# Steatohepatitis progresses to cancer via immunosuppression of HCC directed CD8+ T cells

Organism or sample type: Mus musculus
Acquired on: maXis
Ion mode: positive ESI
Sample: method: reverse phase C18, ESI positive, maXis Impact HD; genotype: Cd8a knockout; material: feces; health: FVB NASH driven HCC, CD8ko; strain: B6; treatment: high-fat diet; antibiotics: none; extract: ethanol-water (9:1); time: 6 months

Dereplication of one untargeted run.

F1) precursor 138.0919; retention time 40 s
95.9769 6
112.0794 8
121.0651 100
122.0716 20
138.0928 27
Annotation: Composition C8H12NO+; not identified further.
Peaks: 138.0928 C8H12NO+ precursor; 121.0651 C8H9O+ (loss of NH3)

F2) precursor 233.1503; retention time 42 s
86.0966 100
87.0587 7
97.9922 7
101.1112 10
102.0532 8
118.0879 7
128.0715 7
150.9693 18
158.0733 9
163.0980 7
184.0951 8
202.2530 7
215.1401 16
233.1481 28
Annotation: Likely formula C10H20N2O4 ([M+H]+, ion C10H21N2O4+). Likely class: Carboxylic acids and derivatives.
Peaks: 233.1481 C10H21N2O4+ precursor; 215.1401 C10H19N2O3+ (loss of H2O); 163.0980 C7H15O4+ (loss of C3H6N2); 128.0715 C6H10NO2+; 118.0879 C5H12NO2+; 86.0966 C5H12N+

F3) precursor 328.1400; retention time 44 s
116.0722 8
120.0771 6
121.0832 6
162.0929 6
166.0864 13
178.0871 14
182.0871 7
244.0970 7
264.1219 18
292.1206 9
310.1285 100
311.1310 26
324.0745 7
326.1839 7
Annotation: Composition C15H22NO7+; not identified further.
Peaks: 310.1285 C15H20NO6+ (loss of H2O); 292.1206 C15H18NO5+ (loss of 2 H2O); 244.0970 C14H14NO3+ (loss of CH8O4); 178.0871 C10H12NO2+; 166.0864 C9H12NO2+; 162.0929 C10H12NO+; 116.0722 C5H10NO2+

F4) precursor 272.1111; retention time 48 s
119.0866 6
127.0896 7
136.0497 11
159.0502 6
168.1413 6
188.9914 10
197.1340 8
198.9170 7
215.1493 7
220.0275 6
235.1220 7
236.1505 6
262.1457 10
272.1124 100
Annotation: Unknown.

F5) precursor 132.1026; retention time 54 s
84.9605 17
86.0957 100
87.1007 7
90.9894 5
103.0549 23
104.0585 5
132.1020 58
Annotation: Composition C6H14NO2+; not identified further. Likely class: Carboxylic acids and derivatives. May be an in-source fragment.
Peaks: 132.1020 C6H14NO2+ precursor; 86.0957 C5H12N+ (loss of CH2O2)

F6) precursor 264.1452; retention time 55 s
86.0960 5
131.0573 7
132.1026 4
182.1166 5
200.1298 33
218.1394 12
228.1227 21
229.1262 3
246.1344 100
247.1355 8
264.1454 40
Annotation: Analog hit: a known compound | CC(C)CC(NC(C=O)C(O)C(O)C(O)CO)C(=O)O | [M+H]+ | delta -30.0106 | -CH2O. So [M+H]+ of C11H21NO6. The link is tentative.
Peaks: 264.1454 C11H22NO6+ precursor; 246.1344 C11H20NO5+ (loss of H2O); 228.1227 C11H18NO4+ (loss of 2 H2O); 218.1394 C10H20NO4+ (loss of CH2O2); 200.1298 C10H18NO3+ (loss of CH2O2 + H2O); 182.1166 C10H16NO2+ (loss of CH6O4); 132.1026 C6H14NO2+; 86.0960 C5H12N+

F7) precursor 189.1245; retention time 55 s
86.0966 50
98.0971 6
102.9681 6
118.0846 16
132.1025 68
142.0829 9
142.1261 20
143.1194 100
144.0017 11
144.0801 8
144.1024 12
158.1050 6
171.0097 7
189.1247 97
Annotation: Likely formula C8H16N2O3 ([M+H]+, ion C8H17N2O3+). Likely class: Carboxylic acids and derivatives.
Peaks: 189.1247 C8H17N2O3+ precursor; 144.1024 C7H14NO2+ (loss of CH3NO); 143.1194 C7H15N2O+ (loss of CH2O2); 132.1025 C6H14NO2+ (loss of C2H3NO); 98.0971 C6H12N+ (loss of C2H5NO3); 86.0966 C5H12N+
Chance of each structure for C8H16N2O3 [M+H]+: 17% Gly-Ile, CCC(C)C(NC(=O)CN)C(=O)O; 83% other

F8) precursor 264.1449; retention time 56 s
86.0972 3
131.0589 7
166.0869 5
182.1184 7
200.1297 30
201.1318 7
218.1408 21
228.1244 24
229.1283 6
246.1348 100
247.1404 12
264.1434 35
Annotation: Likely formula C11H21NO6 ([M+H]+, ion C11H22NO6+). Likely class: Carboxylic acids and derivatives.
Peaks: 264.1434 C11H22NO6+ precursor; 246.1348 C11H20NO5+ (loss of H2O); 228.1244 C11H18NO4+ (loss of 2 H2O); 218.1408 C10H20NO4+ (loss of CH2O2); 200.1297 C10H18NO3+ (loss of CH2O2 + H2O); 182.1184 C10H16NO2+ (loss of CH6O4); 166.0869 C9H12NO2+ (loss of C2H10O4)
Chance of each structure for C11H21NO6 [M+H]+: 19% CC(C)CC(NCC(=O)C(O)C(O)CO)C(=O)O; 11% CC(C)CC(NCC1(O)OCC(O)C1O)C(=O)O (in silico); 4% CCC(C)C(NCC(=O)C(O)C(O)CO)C(=O)O; 66% other

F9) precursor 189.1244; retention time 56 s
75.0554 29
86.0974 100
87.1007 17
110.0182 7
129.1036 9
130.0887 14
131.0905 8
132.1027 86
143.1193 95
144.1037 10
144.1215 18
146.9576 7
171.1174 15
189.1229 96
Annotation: Likely formula C8H16N2O3 ([M+H]+, ion C8H17N2O3+). Likely class: Carboxylic acids and derivatives.
Peaks: 189.1229 C8H17N2O3+ precursor; 144.1037 C7H14NO2+ (loss of CH3NO); 143.1193 C7H15N2O+ (loss of CH2O2); 132.1027 C6H14NO2+ (loss of C2H3NO); 129.1036 C6H13N2O+ (loss of C2H4O2); 86.0974 C5H12N+; 75.0554 C2H7N2O+
Chance of each structure for C8H16N2O3 [M+H]+: 15% Gly-Ile, CCC(C)C(NC(=O)CN)C(=O)O; 12% Gly-Leu, CC(C)CC(NC(=O)CN)C(=O)O; 73% other

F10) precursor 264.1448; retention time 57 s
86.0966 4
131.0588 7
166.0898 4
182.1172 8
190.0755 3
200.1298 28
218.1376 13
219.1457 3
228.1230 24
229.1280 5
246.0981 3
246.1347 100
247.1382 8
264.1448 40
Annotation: Likely formula C11H21NO6 ([M+H]+, ion C11H22NO6+). Likely class: Carboxylic acids and derivatives.
Peaks: 264.1448 C11H22NO6+ precursor; 246.1347 C11H20NO5+ (loss of H2O); 228.1230 C11H18NO4+ (loss of 2 H2O); 218.1376 C10H20NO4+ (loss of CH2O2); 200.1298 C10H18NO3+ (loss of CH2O2 + H2O); 182.1172 C10H16NO2+ (loss of CH6O4); 86.0966 C5H12N+
Chance of each structure for C11H21NO6 [M+H]+: 19% CC(C)CC(NCC(=O)C(O)C(O)CO)C(=O)O; 11% CC(C)CC(NCC1(O)OCC(O)C1O)C(=O)O (in silico); 4% CCC(C)C(NCC(=O)C(O)C(O)CO)C(=O)O; 66% other

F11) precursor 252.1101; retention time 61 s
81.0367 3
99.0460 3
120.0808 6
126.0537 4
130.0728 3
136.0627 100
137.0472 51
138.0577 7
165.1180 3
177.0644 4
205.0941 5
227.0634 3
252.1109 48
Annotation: Likely formula C10H13N5O3 ([M+H]+, ion C10H14N5O3+).
Peaks: 252.1109 C10H14N5O3+ precursor; 137.0472 C5H5N4O+; 136.0627 C5H6N5+; 120.0808 C8H10N+
Chance of each structure for C10H13N5O3 [M+H]+: 10% cordycepin, Nc1ncnc2c1ncn2C1OC(CO)CC1O; 4% 5'-deoxyadenosine, CC1OC(n2cnc3c(N)ncnc32)C(O)C1O; 3% 4-(6-aminopurin-9-yl)cyclopentane-1,2,3-triol, Nc1ncnc2c1ncn2C1CC(O)C(O)C1O; 83% other

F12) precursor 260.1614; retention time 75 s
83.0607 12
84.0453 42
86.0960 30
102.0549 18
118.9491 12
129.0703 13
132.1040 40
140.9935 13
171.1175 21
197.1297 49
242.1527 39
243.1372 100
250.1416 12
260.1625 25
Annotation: Likely formula C11H21N3O4 ([M+H]+, ion C11H22N3O4+). Likely class: Carboxylic acids and derivatives.
Peaks: 260.1625 C11H22N3O4+ precursor; 243.1372 C11H19N2O4+ (loss of NH3); 242.1527 C11H20N3O3+ (loss of H2O); 197.1297 C10H17N2O2+ (loss of CH5NO2); 132.1040 C6H14NO2+; 129.0703 C10H9+; 102.0549 C4H8NO2+; 86.0960 C5H12N+; 84.0453 C4H6NO+; 83.0607 C4H7N2+
Chance of each structure for C11H21N3O4 [M+H]+: 7% Gln-Leu, CC(C)CC(NC(=O)C(N)CCC(N)=O)C(=O)O; 3% Gln-Ile, CCC(C)C(NC(=O)C(N)CCC(N)=O)C(=O)O; 90% other

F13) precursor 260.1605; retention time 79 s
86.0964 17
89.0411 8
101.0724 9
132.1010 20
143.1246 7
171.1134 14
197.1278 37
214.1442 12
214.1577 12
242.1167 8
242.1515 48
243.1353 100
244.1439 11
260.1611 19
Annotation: Likely formula C11H21N3O4 ([M+H]+, ion C11H22N3O4+). Likely class: Carboxylic acids and derivatives.
Peaks: 260.1611 C11H22N3O4+ precursor; 243.1353 C11H19N2O4+ (loss of NH3); 242.1515 C11H20N3O3+ (loss of H2O); 214.1577 C10H20N3O2+ (loss of CH2O2); 197.1278 C10H17N2O2+ (loss of CH5NO2); 171.1134 C8H15N2O2+ (loss of C3H7NO2); 132.1010 C6H14NO2+; 101.0724 C4H9N2O+; 86.0964 C5H12N+
Chance of each structure for C11H21N3O4 [M+H]+: 7% Gln-Leu, CC(C)CC(NC(=O)C(N)CCC(N)=O)C(=O)O; 6% Gln-Ile, CCC(C)C(NC(=O)C(N)CCC(N)=O)C(=O)O; 87% other

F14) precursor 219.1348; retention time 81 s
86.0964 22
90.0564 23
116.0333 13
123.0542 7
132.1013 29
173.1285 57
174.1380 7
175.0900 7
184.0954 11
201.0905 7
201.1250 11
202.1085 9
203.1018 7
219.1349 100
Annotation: Likely formula C9H18N2O4 ([M+H]+, ion C9H19N2O4+). Likely class: Carboxylic acids and derivatives.
Peaks: 219.1349 C9H19N2O4+ precursor; 203.1018 C8H15N2O4+ (loss of CH4); 202.1085 C9H16NO4+ (loss of NH3); 201.1250 C9H17N2O3+ (loss of H2O); 173.1285 C8H17N2O2+ (loss of CH2O2); 132.1013 C6H14NO2+ (loss of C3H5NO2); 123.0542 C6H7N2O+ (loss of C3H12O3); 116.0333 C4H6NO3+; 90.0564 C3H8NO2+; 86.0964 C5H12N+
Chance of each structure for C9H18N2O4 [M+H]+: 21% CC(C)CC(NC(=O)C(O)CN)C(=O)O; 12% Serylleucine, CC(C)CC(NC(=O)C(N)CO)C(=O)O; 67% other

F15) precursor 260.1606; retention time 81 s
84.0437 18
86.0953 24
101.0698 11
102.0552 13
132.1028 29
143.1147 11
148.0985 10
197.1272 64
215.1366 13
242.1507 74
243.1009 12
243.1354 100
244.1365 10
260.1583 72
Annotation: Not annotated.

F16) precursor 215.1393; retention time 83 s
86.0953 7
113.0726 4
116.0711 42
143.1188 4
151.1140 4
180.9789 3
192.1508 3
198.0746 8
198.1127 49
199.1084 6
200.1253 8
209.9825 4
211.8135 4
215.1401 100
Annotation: Likely formula C10H18N2O3 ([M+H]+, ion C10H19N2O3+). Likely class: Carboxylic acids and derivatives.
Peaks: 215.1401 C10H19N2O3+ precursor; 199.1084 C9H15N2O3+ (loss of CH4); 198.1127 C10H16NO3+ (loss of NH3); 143.1188 C7H15N2O+ (loss of C3H4O2); 116.0711 C5H10NO2+ (loss of C5H9NO); 113.0726 C5H9N2O+; 86.0953 C5H12N+

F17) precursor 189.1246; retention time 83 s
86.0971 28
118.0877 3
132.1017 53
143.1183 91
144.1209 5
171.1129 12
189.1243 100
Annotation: Composition C8H17N2O3+; not identified further. Likely class: Carboxylic acids and derivatives.
Peaks: 189.1243 C8H17N2O3+ precursor; 171.1129 C8H15N2O2+ (loss of H2O); 143.1183 C7H15N2O+ (loss of CH2O2); 132.1017 C6H14NO2+ (loss of C2H3NO); 86.0971 C5H12N+

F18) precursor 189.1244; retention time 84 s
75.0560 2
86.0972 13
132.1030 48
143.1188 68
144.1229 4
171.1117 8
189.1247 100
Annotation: Composition C8H17N2O3+; not identified further. Likely class: Carboxylic acids and derivatives.
Peaks: 189.1247 C8H17N2O3+ precursor; 143.1188 C7H15N2O+ (loss of CH2O2); 132.1030 C6H14NO2+ (loss of C2H3NO); 86.0972 C5H12N+

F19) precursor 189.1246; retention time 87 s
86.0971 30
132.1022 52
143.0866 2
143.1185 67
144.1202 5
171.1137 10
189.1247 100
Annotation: Likely formula C8H16N2O3 ([M+H]+, ion C8H17N2O3+). Likely class: Carboxylic acids and derivatives.
Peaks: 189.1247 C8H17N2O3+ precursor; 171.1137 C8H15N2O2+ (loss of H2O); 143.1185 C7H15N2O+ (loss of CH2O2); 132.1022 C6H14NO2+ (loss of C2H3NO); 86.0971 C5H12N+
Chance of each structure for C8H16N2O3 [M+H]+: 17% Gly-Ile, CCC(C)C(NC(=O)CN)C(=O)O; 83% other

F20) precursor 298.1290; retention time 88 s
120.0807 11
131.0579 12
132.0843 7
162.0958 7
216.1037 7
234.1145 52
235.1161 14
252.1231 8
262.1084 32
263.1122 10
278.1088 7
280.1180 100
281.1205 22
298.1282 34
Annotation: Likely formula C14H19NO6 ([M+H]+, ion C14H20NO6+). Likely class: Carboxylic acids and derivatives.
Peaks: 298.1282 C14H20NO6+ precursor; 280.1180 C14H18NO5+ (loss of H2O); 262.1084 C14H16NO4+ (loss of 2 H2O); 252.1231 C13H18NO4+ (loss of CH2O2); 234.1145 C13H16NO3+ (loss of CH2O2 + H2O); 216.1037 C13H14NO2+ (loss of CH6O4); 120.0807 C8H10N+
Chance of each structure for C14H19NO6 [M+H]+: 24% O=C(O)C(Cc1ccccc1)NCC1(O)OCC(O)C1O; 19% O=C(O)C(Cc1ccccc1)NCC(=O)C(O)C(O)CO; 57% other

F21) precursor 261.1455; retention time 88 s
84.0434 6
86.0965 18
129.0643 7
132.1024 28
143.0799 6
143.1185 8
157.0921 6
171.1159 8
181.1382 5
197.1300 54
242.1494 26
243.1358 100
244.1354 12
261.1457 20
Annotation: Likely formula C11H20N2O5 ([M+H]+, ion C11H21N2O5+). Likely class: Carboxylic acids and derivatives.
Peaks: 261.1457 C11H21N2O5+ precursor; 243.1358 C11H19N2O4+ (loss of H2O); 197.1300 C10H17N2O2+ (loss of CH2O2 + H2O); 143.1185 C7H15N2O+; 132.1024 C6H14NO2+; 86.0965 C5H12N+; 84.0434 C4H6NO+
Chance of each structure for C11H20N2O5 [M+H]+: 17% Glu-Leu, CC(C)CC(NC(=O)C(N)CCC(=O)O)C(=O)O; 14% glutamylisoleucine, CCC(C)C(NC(=O)C(N)CCC(=O)O)C(=O)O; 5% gamma-Glutamylleucine, CC(C)CC(NC(=O)CCC(N)C(=O)O)C(=O)O; 64% other

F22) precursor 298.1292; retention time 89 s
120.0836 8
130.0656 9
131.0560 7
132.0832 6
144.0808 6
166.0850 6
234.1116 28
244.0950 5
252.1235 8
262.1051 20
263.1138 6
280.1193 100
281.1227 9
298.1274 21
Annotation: Likely formula C14H19NO6 ([M+H]+, ion C14H20NO6+). Likely class: Carboxylic acids and derivatives.
Peaks: 298.1274 C14H20NO6+ precursor; 280.1193 C14H18NO5+ (loss of H2O); 252.1235 C13H18NO4+ (loss of CH2O2); 234.1116 C13H16NO3+ (loss of CH2O2 + H2O); 144.0808 C10H10N+; 130.0656 C9H8N+
Chance of each structure for C14H19NO6 [M+H]+: 24% O=C(O)C(Cc1ccccc1)NCC1(O)OCC(O)C1O; 19% O=C(O)C(Cc1ccccc1)NCC(=O)C(O)C(O)CO; 57% other

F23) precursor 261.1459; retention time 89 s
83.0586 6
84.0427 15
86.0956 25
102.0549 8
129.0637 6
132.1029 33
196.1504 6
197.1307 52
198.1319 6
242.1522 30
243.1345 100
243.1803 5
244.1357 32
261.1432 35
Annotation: Likely formula C11H20N2O5 ([M+H]+, ion C11H21N2O5+). Likely class: Carboxylic acids and derivatives.
Peaks: 261.1432 C11H21N2O5+ precursor; 243.1345 C11H19N2O4+ (loss of H2O); 197.1307 C10H17N2O2+ (loss of CH2O2 + H2O); 132.1029 C6H14NO2+; 102.0549 C4H8NO2+; 86.0956 C5H12N+
Chance of each structure for C11H20N2O5 [M+H]+: 17% Glu-Leu, CC(C)CC(NC(=O)C(N)CCC(=O)O)C(=O)O; 14% glutamylisoleucine, CCC(C)C(NC(=O)C(N)CCC(=O)O)C(=O)O; 5% gamma-Glutamylleucine, CC(C)CC(NC(=O)CCC(N)C(=O)O)C(=O)O; 64% other

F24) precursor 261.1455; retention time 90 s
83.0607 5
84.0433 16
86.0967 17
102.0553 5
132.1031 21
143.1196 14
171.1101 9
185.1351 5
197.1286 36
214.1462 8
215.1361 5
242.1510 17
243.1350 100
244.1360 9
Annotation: Likely formula C11H20N2O5 ([M+H]+, ion C11H21N2O5+). Likely class: Carboxylic acids and derivatives.
Peaks: 243.1350 C11H19N2O4+ (loss of H2O); 197.1286 C10H17N2O2+ (loss of CH2O2 + H2O); 143.1196 C7H15N2O+; 132.1031 C6H14NO2+; 102.0553 C4H8NO2+; 86.0967 C5H12N+; 84.0433 C4H6NO+; 83.0607 C4H7N2+
Chance of each structure for C11H20N2O5 [M+H]+: 17% Glu-Leu, CC(C)CC(NC(=O)C(N)CCC(=O)O)C(=O)O; 14% glutamylisoleucine, CCC(C)C(NC(=O)C(N)CCC(=O)O)C(=O)O; 5% gamma-Glutamylleucine, CC(C)CC(NC(=O)CCC(N)C(=O)O)C(=O)O; 64% other

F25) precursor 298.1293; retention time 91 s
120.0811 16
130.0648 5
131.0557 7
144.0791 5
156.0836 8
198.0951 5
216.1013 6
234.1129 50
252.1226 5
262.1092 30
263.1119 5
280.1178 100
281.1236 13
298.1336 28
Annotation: Level 3: related to the [M+H]+ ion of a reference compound, O=CC(NC(Cc1ccccc1)C(=O)O)C(O)C(O)C(O)CO, with -CH2O (-30.0106 Da). Formula C14H19NO6, [M+H]+. The scaffold is a hypothesis.
Peaks: 280.1178 C14H18NO5+ (loss of H2O); 262.1092 C14H16NO4+ (loss of 2 H2O); 252.1226 C13H18NO4+ (loss of CH2O2); 234.1129 C13H16NO3+ (loss of CH2O2 + H2O); 216.1013 C13H14NO2+ (loss of CH6O4); 130.0648 C9H8N+; 120.0811 C8H10N+

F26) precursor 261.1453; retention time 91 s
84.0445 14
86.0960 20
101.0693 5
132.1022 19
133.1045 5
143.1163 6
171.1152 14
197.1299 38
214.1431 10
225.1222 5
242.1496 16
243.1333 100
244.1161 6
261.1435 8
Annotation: Likely formula C11H20N2O5 ([M+H]+, ion C11H21N2O5+). Likely class: Carboxylic acids and derivatives.
Peaks: 261.1435 C11H21N2O5+ precursor; 243.1333 C11H19N2O4+ (loss of H2O); 225.1222 C11H17N2O3+ (loss of 2 H2O); 197.1299 C10H17N2O2+ (loss of CH2O2 + H2O); 171.1152 C8H15N2O2+ (loss of C3H6O3); 132.1022 C6H14NO2+; 86.0960 C5H12N+; 84.0445 C4H6NO+
Chance of each structure for C11H20N2O5 [M+H]+: 17% Glu-Leu, CC(C)CC(NC(=O)C(N)CCC(=O)O)C(=O)O; 14% glutamylisoleucine, CCC(C)C(NC(=O)C(N)CCC(=O)O)C(=O)O; 5% gamma-Glutamylleucine, CC(C)CC(NC(=O)CCC(N)C(=O)O)C(=O)O; 64% other

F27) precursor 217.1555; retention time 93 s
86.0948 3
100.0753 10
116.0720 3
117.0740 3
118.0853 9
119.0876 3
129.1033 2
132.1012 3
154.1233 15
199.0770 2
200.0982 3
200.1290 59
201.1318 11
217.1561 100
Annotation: Likely formula C10H20N2O3 ([M+H]+, ion C10H21N2O3+). Likely class: Carboxylic acids and derivatives.
Peaks: 217.1561 C10H21N2O3+ precursor; 200.1290 C10H18NO3+ (loss of NH3); 154.1233 C9H16NO+ (loss of CH5NO2); 132.1012 C6H14NO2+ (loss of C4H7NO); 118.0853 C5H12NO2+ (loss of C5H9NO); 116.0720 C5H10NO2+; 100.0753 C5H10NO+
Chance of each structure for C10H20N2O3 [M+H]+: 14% 2-(5-aminopentanoylamino)-3-methylbutanoic acid, CC(C)C(NC(=O)CCCCN)C(=O)O; 86% other

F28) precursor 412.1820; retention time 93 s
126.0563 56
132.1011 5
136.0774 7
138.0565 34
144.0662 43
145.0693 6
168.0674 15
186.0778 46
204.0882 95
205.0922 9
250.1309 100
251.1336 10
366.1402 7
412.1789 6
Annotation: Likely formula C16H29NO11 ([M+H]+, ion C16H30NO11+). Likely class: Organooxygen compounds.
Peaks: 412.1789 C16H30NO11+ precursor; 366.1402 C14H24NO10+ (loss of C2H6O); 250.1309 C10H20NO6+; 204.0882 C8H14NO5+; 186.0778 C8H12NO4+; 168.0674 C8H10NO3+; 144.0662 C6H10NO3+; 138.0565 C7H8NO2+; 136.0774 C8H10NO+; 132.1011 C6H14NO2+; 126.0563 C6H8NO2+
Chance of each structure for C16H29NO11 [M+H]+: 16% CCOC1OC(CO)C(O)C(OC2OC(CO)C(O)C(O)C2O)C1NC(C)=O (in silico); 3% CCOC1OC(CO)C(O)C(OC2OC(CO)C(O)C(O)C2NC(C)=O)C1O; 81% other

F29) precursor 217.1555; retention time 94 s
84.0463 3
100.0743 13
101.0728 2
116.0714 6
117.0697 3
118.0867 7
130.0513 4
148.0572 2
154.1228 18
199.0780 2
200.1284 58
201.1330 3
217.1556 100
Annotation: Composition C10H21N2O3+; not identified further. Likely class: Carboxylic acids and derivatives.
Peaks: 217.1556 C10H21N2O3+ precursor; 200.1284 C10H18NO3+ (loss of NH3); 154.1228 C9H16NO+ (loss of CH5NO2); 130.0513 C5H8NO3+ (loss of C5H13N); 118.0867 C5H12NO2+ (loss of C5H9NO); 117.0697 C9H9+; 116.0714 C5H10NO2+; 84.0463 C4H6NO+

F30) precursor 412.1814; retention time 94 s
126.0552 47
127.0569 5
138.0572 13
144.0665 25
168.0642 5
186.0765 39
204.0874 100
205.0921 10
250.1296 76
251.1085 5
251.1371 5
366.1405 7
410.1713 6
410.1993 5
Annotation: Likely formula C16H29NO11 ([M+H]+, ion C16H30NO11+). Likely class: Organooxygen compounds.
Peaks: 366.1405 C14H24NO10+ (loss of C2H6O); 250.1296 C10H20NO6+; 204.0874 C8H14NO5+; 186.0765 C8H12NO4+; 144.0665 C6H10NO3+; 138.0572 C7H8NO2+; 126.0552 C6H8NO2+
Chance of each structure for C16H29NO11 [M+H]+: 16% CCOC1OC(CO)C(O)C(OC2OC(CO)C(O)C(O)C2O)C1NC(C)=O (in silico); 3% CCOC1OC(CO)C(O)C(OC2OC(CO)C(O)C(O)C2NC(C)=O)C1O; 81% other
